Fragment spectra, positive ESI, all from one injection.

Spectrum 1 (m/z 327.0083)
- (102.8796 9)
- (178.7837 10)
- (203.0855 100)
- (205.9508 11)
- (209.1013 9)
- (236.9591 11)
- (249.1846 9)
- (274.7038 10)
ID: No confident match or formula. Retention time: 36 s. CE 21.

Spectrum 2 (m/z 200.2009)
- (74.0963 2) C4H12N+
- (75.0996 2)
- (100.0758 2) C5H10NO+
- (113.8523 2)
- (140.1435 24) C9H18N+
- (200.2010 100) precursor
ID: Composition C12H26NO+; not identified further. Estimated probability 1.00. Retention time: 51 s. CE 21.

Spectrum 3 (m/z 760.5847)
- (86.9218 18)
- (109.0564 19)
- (111.1124 19)
- (132.0095 19)
- (149.0445 45) C5H9O5+
- (184.0735 100) C5H15NO4P+
- (203.0850 94) C16H11+
- (221.0844 25) C15H11NO+•
- (239.0942 29) C15H13NO2+•
- (281.0502 32)
- (282.0516 25)
- (283.0507 30)
- (299.0613 56)
- (300.0624 30)
- (301.0598 35)
- (355.0679 21)
- (357.0696 20)
- (359.0301 28)
- (361.0267 32)
- (385.8981 17)
- (415.0376 39)
- (417.0353 32)
- (430.0880 20)
- (431.0864 37)
- (493.0772 18)
- (505.1069 29)
- (585.7191 18)
- (656.5413 19)
- (760.5876 57) precursor
ID: Fragments are those of a phosphatidylcholine. Mass fits PC 34:1, C42H82NO8P, as [M+H]+. Retention time: 29 s. CE 21.

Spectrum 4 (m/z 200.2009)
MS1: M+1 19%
- (74.0965 3) C4H12N+
- (140.1433 24) C9H18N+
- (169.1144 2)
- (200.2009 100) precursor
ID: Composition C12H26NO+; not identified further. Estimated probability 0.98. Retention time: 32 s. CE 21.

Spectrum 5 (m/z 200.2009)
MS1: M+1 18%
- (69.9220 2)
- (71.0193 2)
- (72.9887 2)
- (74.0966 3) C4H12N+
- (128.1359 3)
- (140.1433 30) C9H18N+
- (200.2010 100) precursor
ID: Composition C12H26NO+; not identified further. Estimated probability 0.96. Retention time: 23 s. CE 21.

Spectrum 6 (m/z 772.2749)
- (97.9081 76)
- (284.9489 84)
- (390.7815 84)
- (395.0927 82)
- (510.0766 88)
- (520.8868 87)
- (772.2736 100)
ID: Not annotated. Retention time: 36 s. CE 21.

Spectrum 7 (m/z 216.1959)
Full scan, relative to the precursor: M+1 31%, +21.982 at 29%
- (69.8779 23)
- (176.0794 23)
- (184.1697 67) C11H22NO+
- (198.1854 100) C12H24NO+
- (216.1960 70) precursor
ID: Composition C12H26NO2+; not identified further. Estimated probability 0.99. Retention time: 34 s. CE 21.

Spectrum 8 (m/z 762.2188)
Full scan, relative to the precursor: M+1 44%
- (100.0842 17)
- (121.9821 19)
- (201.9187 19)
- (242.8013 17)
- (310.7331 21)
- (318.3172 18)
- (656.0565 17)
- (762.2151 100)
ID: No confident match or formula. Retention time: 40 s. CE 21.

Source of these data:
Species: Homo sapiens; human cytomegalovirus
Acquired on: Thermo Orbitrap Exploris 240
Preparation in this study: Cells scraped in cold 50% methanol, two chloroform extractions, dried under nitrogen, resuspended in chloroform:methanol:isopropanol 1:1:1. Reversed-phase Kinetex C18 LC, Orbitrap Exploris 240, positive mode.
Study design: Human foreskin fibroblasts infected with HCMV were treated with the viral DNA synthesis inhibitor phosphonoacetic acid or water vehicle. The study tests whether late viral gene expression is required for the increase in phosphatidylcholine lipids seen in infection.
Time: 72 hours post infection
Strain: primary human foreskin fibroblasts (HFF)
Material: cultured primary fibroblast cells
Method: positive mode, reversed phase C18
Treatment: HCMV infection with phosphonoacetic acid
Dose: 100 ug/mL
Study: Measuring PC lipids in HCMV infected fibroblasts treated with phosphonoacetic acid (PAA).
